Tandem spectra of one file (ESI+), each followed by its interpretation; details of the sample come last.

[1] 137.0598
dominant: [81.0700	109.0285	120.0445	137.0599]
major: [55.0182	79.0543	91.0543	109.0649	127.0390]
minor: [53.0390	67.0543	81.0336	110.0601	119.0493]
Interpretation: The ion is C8H9O2+. Retention 1.0 min.
Fragment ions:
  53.0390 C4H5+
  55.0182 C3H3O+
  67.0543 C5H7+
  79.0543 C6H7+
  81.0336 C5H5O+
  81.0700 C6H9+
  91.0543 C7H7+
  109.0285 C6H5O2+
  109.0649 C7H9O+
  119.0493 C8H7O+
  137.0599 C8H9O2+ precursor

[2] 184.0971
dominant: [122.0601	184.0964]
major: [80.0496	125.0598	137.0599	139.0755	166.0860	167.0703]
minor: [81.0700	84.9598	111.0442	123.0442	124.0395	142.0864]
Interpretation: The ion is C9H14NO3+. Retention 1.0 min.
Fragment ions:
  80.0496 C5H6N+
  81.0700 C6H9+
  111.0442 C6H7O2+
  122.0601 C7H8NO+
  123.0442 C7H7O2+
  124.0395 C6H6NO2+
  125.0598 C7H9O2+
  137.0599 C8H9O2+
  139.0755 C8H11O2+
  142.0864 C7H12NO2+
  166.0860 C9H12NO2+
  167.0703 C9H11O3+
  184.0964 C9H14NO3+ precursor

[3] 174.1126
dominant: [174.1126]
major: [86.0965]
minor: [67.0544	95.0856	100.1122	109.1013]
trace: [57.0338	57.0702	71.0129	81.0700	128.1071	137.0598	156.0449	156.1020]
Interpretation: C8H16NO3+; most likely C8H15NO3 as [M+H]+. No structure assigned. Retention 1.0 min.
Fragment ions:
  57.0338 C3H5O+
  57.0702 C4H9+
  67.0544 C5H7+
  71.0129 C3H3O2+
  81.0700 C6H9+
  86.0965 C5H12N+
  95.0856 C7H11+
  100.1122 C6H14N+
  128.1071 C7H14NO+
  156.1020 C8H14NO2+
  174.1126 C8H16NO3+ precursor

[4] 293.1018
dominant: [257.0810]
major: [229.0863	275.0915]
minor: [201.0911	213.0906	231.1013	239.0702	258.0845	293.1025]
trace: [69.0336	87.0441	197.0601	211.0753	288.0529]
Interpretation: Tentative: Altenuene (C15H16O6, [M+H]+), C1(O)C=C2c3cc(OC)cc(O)c3C(=O)OC2(C)CC1O, or a close isomer. Retention 1.0 min.
Fragment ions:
  69.0336 C4H5O+
  197.0601 C13H9O2+
  201.0911 C13H13O2+
  211.0753 C14H11O2+
  213.0906 C14H13O2+
  229.0863 C14H13O3+
  231.1013 C14H15O3+
  239.0702 C15H11O3+
  257.0810 C15H13O4+
  275.0915 C15H15O5+
  293.1025 C15H17O6+ precursor

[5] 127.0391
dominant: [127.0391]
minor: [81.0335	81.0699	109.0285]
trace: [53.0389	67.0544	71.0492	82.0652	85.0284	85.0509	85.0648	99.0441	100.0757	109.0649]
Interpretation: The ion is C6H7O3+. Retention 0.9 min.
Fragment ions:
  53.0389 C4H5+
  71.0492 C4H7O+
  81.0335 C5H5O+
  85.0284 C4H5O2+
  99.0441 C5H7O2+
  109.0285 C6H5O2+
  127.0391 C6H7O3+ precursor

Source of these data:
Organism: Alternaria
Instrument: Q Exactive
This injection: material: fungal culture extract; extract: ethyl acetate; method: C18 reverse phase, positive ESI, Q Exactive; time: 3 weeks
Project: Chemical and Genetic Fungal Diversity
Keywords: LCMS, ALTERNARIA
